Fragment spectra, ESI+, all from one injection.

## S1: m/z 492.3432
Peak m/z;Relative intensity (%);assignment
67.0546;3;
69.0702;2;
79.0544;3;
81.0700;5;C6H9+
83.0605;3;C4H7N2+
85.0285;6;C4H5O2+
86.0965;4;C5H12N+
90.9766;3;
91.8889;2;
93.0700;2;
95.0605;8;C5H7N2+
95.0856;3;C7H11+
110.0714;72;C5H8N3+
111.0747;4;
112.0870;5;C5H10N3+
121.1014;3;C9H13+
145.1013;2;
156.0768;43;C6H10N3O2+
157.0802;3;
169.1338;2;
174.0915;3;C11H12NO+
243.1495;2;
287.1758;3;C17H23N2O2+
288.9215;5;
289.1547;2;
333.1808;19;C18H25N2O4+
334.1844;4;
386.3171;9;C24H40N3O+
387.3198;2;
388.3318;2;
432.3223;13;C25H42N3O3+ (C2H4O2 lost)
433.3256;6;
446.3374;13;C26H44N3O3+ (CH2O2 lost)
447.3405;5;
474.3319;2;
492.3432;100;precursor
Annotation?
Composition C27H46N3O5+; not identified further. Estimated probability 0.99. Eluted at 4.1 min.

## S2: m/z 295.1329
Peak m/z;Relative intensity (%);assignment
90.9767;5;
93.0699;2;
107.0492;23;C7H7O+
108.0527;2;
121.0650;100;C8H9O+
122.0683;8;
147.0807;47;C10H11O+
148.0840;6;
149.0598;63;C9H9O2+
150.0632;7;
295.1328;19;precursor
Best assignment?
Composition C19H19O3+; not identified further. Estimated probability 0.94. Eluted at 4.1 min.

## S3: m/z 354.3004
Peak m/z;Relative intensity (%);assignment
55.0547;4;C4H7+
60.0449;7;C2H6NO+
67.0546;17;C5H7+
69.0703;6;C5H9+
71.0858;5;C5H11+
74.0603;5;C3H8NO+
79.0545;6;C6H7+
81.0701;19;C6H9+
83.0493;42;C5H7O+
83.0857;5;C6H11+
84.0526;3;
85.0650;3;
90.9770;2;
93.0700;9;C7H9+
95.0856;18;C7H11+
100.0757;7;C5H10NO+
105.0699;4;C8H9+
107.0857;8;C8H11+
109.1012;7;C8H13+
119.0859;4;C9H11+
121.1013;17;C9H13+
123.1169;5;C9H15+
124.1123;3;
133.1017;4;C10H13+
135.1172;14;C10H15+
140.1439;3;
147.1174;2;
149.1330;5;C11H17+
236.2374;43;C16H30N+
237.2408;8;
278.2479;21;C18H32NO+ (C3H8O2 lost)
279.2520;3;
336.2898;100;C21H38NO2+ (H2O lost)
336.3102;4;
337.2932;26;
354.3003;6;precursor
Which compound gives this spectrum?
Likely formula C21H39NO3 ([M+H]+, ion C21H40NO3+). Estimated probability 0.95. Eluted at 4.3 min.

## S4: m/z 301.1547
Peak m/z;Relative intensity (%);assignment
97.0648;2;
99.0441;2;
120.0810;4;
124.0760;2;
134.0965;2;
148.0759;6;C9H10NO+
166.0865;10;C9H12NO2+
174.0915;2;
180.1020;3;
213.1024;4;C13H13N2O+ (C4H8O2 lost)
214.1106;2;
227.1182;3;
228.1254;3;
229.1335;3;
230.1412;4;
241.1336;7;C15H17N2O+ (C2H4O2 lost)
243.1492;100;C15H19N2O+ (C2H2O2 lost)
246.1363;3;
247.1442;4;C14H19N2O2+ (C3H2O lost)
249.1846;5;
257.1649;10;C16H21N2O+ (CO2 lost)
267.1487;2;
273.1233;5;C15H17N2O3+ (C2H4 lost)
283.1441;28;C17H19N2O2+ (H2O lost)
284.1481;4;
285.1598;5;
287.1389;13;C16H19N2O3+ (CH2 lost)
301.1548;51;precursor
Identity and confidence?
Composition C17H21N2O3+; not identified further. Estimated probability 0.99. Eluted at 4.0 min.

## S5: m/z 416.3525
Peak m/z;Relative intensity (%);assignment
57.0703;1;
67.0546;1;C5H7+
70.0654;5;C4H8N+
71.0859;2;
79.0544;2;C6H7+
85.1013;2;
86.0965;2;
93.0701;2;C7H9+
95.0855;2;C7H11+
97.0648;2;
107.0856;2;C8H11+
109.1014;3;C8H13+
111.0442;2;
114.0916;3;C6H12NO+
121.1016;3;C9H13+
124.1125;2;C8H14N+
126.1280;4;C8H16N+
133.1015;2;C10H13+
135.1171;1;C10H15+
145.1014;2;C11H13+
147.0654;1;
147.1171;2;C11H15+
159.1170;3;C12H15+
161.1325;11;C12H17+
163.1113;1;C11H15O+
173.1329;2;C13H17+
211.1330;2;
216.1055;2;
246.1093;2;
255.2107;10;C19H27+
273.2214;7;C19H29O+
274.2242;2;
389.8214;2;
398.3414;8;C27H44NO+ (H2O lost)
399.3456;4;
416.3524;100;precursor
What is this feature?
Tentative: Tomatidine (C27H45NO2, [M+H]+), CC1CCC2(NC1)OC1CC3C4CCC5CC(O)CCC5(C)C4CCC3(C)C1C2C, or a close isomer. Eluted at 4.0 min.

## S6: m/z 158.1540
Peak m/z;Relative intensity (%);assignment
55.9349;1;
57.0704;8;C4H9+
70.0654;1;
72.0811;2;C4H10N+ (C5H10O lost)
78.9972;2;
90.9767;4;
97.0077;5;
98.0966;1;
102.0914;37;C5H12NO+ (C4H8 lost)
103.0948;2;
106.9921;10;
113.9639;2;
116.1071;1;
125.0028;11;
128.9511;2;
131.9746;1;
135.9457;1;
158.1540;100;precursor
Annotation?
Composition C9H20NO+; not identified further. Estimated probability 1.00. Eluted at 4.1 min.

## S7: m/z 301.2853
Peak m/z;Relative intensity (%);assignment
57.0704;7;C4H9+
64.9779;3;
69.0702;6;C5H9+
74.0967;7;C4H12N+
81.0701;7;C6H9+
83.0856;3;
91.0543;3;
95.0856;6;C7H11+
97.0650;4;C6H9O+
97.1011;4;
109.0654;3;
109.1013;4;
110.0713;4;
111.0808;4;
112.0795;3;
113.0600;6;C6H9O2+
240.2323;100;C15H30NO+ (C2H7NO lost)
241.2356;13;
283.1431;4;
301.2857;13;precursor
What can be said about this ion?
Composition C17H37N2O2+; not identified further. Estimated probability 1.00. Eluted at 4.2 min.
Ranked candidates for C17H36N2O2 [M+H]+: lauramidopropyl dimethylamine oxide, CCCCCCCCCCCC(=O)NCCC[N+](C)(C)[O-] 24%; not listed 76%

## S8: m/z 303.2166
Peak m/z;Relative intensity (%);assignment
67.0546;13;C5H7+
69.0702;15;C5H9+
79.0544;8;C6H7+
81.0701;20;C6H9+
83.0857;12;C6H11+
90.9767;61;
91.0544;8;C7H7+
93.0700;28;C7H9+
95.0856;11;C7H11+
97.0650;11;C6H9O+
99.0442;12;C5H7O2+
107.0857;17;C8H11+
109.1016;11;C8H13+
111.0807;12;C7H11O+
113.0599;10;C6H9O2+
119.0858;12;C9H11+
121.1015;50;C9H13+
123.0805;12;C8H11O+
131.0859;16;C10H11+
133.1014;13;C10H13+
135.1172;17;C10H15+
137.0965;11;C9H13O+
147.1171;9;C11H15+
151.1120;10;C10H15O+
153.0915;8;C9H13O2+
161.0963;10;C11H13O+
180.1024;20;
203.1801;7;C15H23+
213.1637;7;C16H21+ (H10O5 lost)
231.1748;7;C16H23O+ (H8O4 lost)
243.1496;19;
244.1527;7;
249.1850;100;C16H25O2+ (3 H2O lost)
250.1883;17;
257.1281;14;
267.1958;13;C16H27O3+ (2 H2O lost)
What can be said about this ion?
Likely formula C16H30O5 ([M+H]+, ion C16H31O5+). Estimated probability 0.96. Eluted at 3.9 min.

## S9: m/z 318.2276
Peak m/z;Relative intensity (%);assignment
67.0546;12;C5H7+
69.0702;9;C5H9+
81.0700;43;C6H9+
90.9766;9;
91.8890;11;
93.0699;11;C7H9+
95.0855;42;C7H11+
97.1012;8;C7H13+
99.0441;7;C5H7O2+
109.0649;7;C7H9O+
109.1013;36;C8H13+
117.0704;7;C9H9+
119.0858;9;C9H11+
121.1015;16;C9H13+
123.0806;10;C8H11O+
123.1170;17;C9H15+
133.1016;8;C10H13+
135.0808;7;C9H11O+
135.1172;24;C10H15+
137.0965;15;C9H13O+
139.0757;40;C8H11O2+
141.0911;9;C8H13O2+
145.1014;13;C11H13+
153.0914;20;C9H13O2+
155.1070;9;C9H15O2+
163.1116;8;C11H15O+
201.1644;48;C15H21+
202.1676;11;
219.1745;54;C15H23O+ (CH9NO4 lost)
237.1848;100;C15H25O2+ (CH7NO3 lost)
238.1884;15;
247.1692;15;C16H23O2+ (H9NO3 lost)
249.1852;11;
265.1800;35;C16H25O3+ (2 H2O + NH3 lost)
283.1909;14;C16H27O4+ (H2O + NH3 lost)
301.1543;12;
Annotation?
Likely formula C16H28O5 ([M+NH4]+, ion C16H32NO5+). Estimated probability 0.97. Eluted at 4.0 min.

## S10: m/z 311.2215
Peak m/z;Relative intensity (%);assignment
55.0547;18;C4H7+
57.0704;18;C4H9+
67.0546;28;C5H7+
69.0703;21;C5H9+
79.0546;16;C6H7+
81.0701;39;C6H9+
85.1013;45;C6H13+
90.9767;16;
91.0542;22;C7H7+
93.0699;36;C7H9+
95.0856;44;C7H11+
97.0649;16;C6H9O+
99.0805;19;C6H11O+
105.0700;24;C8H9+
107.0492;23;C7H7O+
107.0857;17;C8H11+
109.1013;20;C8H13+
113.0961;38;C7H13O+
117.0700;19;C9H9+
119.0858;23;C9H11+
121.1015;37;C9H13+
123.1170;16;C9H15+
125.0962;17;C8H13O+
131.0859;32;C10H11+
133.1014;38;C10H13+
135.0809;16;C9H11O+
139.1123;19;C9H15O+
145.1015;28;C11H13+
147.1171;24;C11H15+
149.0961;24;C10H13O+
257.1908;15;C18H25O+ (3 H2O lost)
275.2003;100;C18H27O2+ (2 H2O lost)
276.2034;19;
277.2160;23;
295.2268;47;
311.2194;20;precursor
Annotation?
Composition C18H31O4+; not identified further. Estimated probability 1.00. Eluted at 4.1 min.

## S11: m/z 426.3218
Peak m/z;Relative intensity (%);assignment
70.0654;6;
81.0701;12;C6H9+
84.0810;7;
85.0286;5;C4H5O2+
85.0650;5;C5H9O+
90.9767;6;
95.0857;10;C7H11+
99.0442;10;C5H7O2+
105.0699;8;C8H9+
107.0857;8;C8H11+
109.0648;5;C7H9O+
109.1014;10;C8H13+
119.0860;6;C9H11+
121.1014;8;C9H13+
133.1015;8;C10H13+
135.1172;7;C10H15+
143.1120;5;
145.1013;8;C11H13+
147.1171;10;C11H15+
149.1327;6;C11H17+
159.1167;6;C12H15+
186.1490;6;C10H20NO2+
187.1481;5;C14H19+
189.1638;5;C14H21+
199.1486;7;C15H19+
209.1327;5;C16H17+
213.1642;9;C16H21+
227.1801;6;C17H23+
242.2104;6;
245.1528;5;
247.1696;5;
337.2528;8;C24H33O+ (H11NO4 lost)
355.2635;100;C24H35O2+ (H9NO3 lost)
356.2660;28;
373.2736;39;C24H37O3+ (2 H2O + NH3 lost)
374.2770;13;
Identity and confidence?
Composition C24H44NO5+; not identified further. Estimated probability 1.00. Eluted at 4.3 min.

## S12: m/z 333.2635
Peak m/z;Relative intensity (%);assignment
55.0547;13;C4H7+
57.0703;9;C4H9+
67.0545;40;C5H7+
69.0702;18;C5H9+
81.0700;78;C6H9+
82.0734;10;
83.0857;14;C6H11+
85.1012;14;
91.8881;11;
93.0699;20;C7H9+
95.0855;67;C7H11+
97.0649;12;
97.1013;13;C7H13+
99.0806;11;C6H11O+
107.0857;16;C8H11+
109.1014;50;C8H13+
113.0962;14;
119.0859;9;C9H11+
121.1014;20;C9H13+
123.1170;53;C9H15+
131.0858;10;C10H11+
133.1014;21;C10H13+
135.1172;13;C10H15+
137.1328;12;C10H17+
139.1123;10;
141.1279;14;
145.1017;10;C11H13+
149.0966;11;
149.1327;21;C11H17+
195.1386;10;
243.2111;14;C18H27+ (H10O5 lost)
261.2214;21;C18H29O+ (H8O4 lost)
279.2320;100;C18H31O2+ (3 H2O lost)
280.2353;26;
297.2415;14;
301.1550;20;
Identity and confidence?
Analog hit: 13,14-dihydro Prostaglandin F1-alpha | CCCCCC(O)CCC1C(O)CC(O)C1CCCCCCC(=O)O | [M+H]+ | delta -26.0157 | -C2H2. Formula C18H36O5, [M+H]+. The link is tentative. Eluted at 3.9 min.
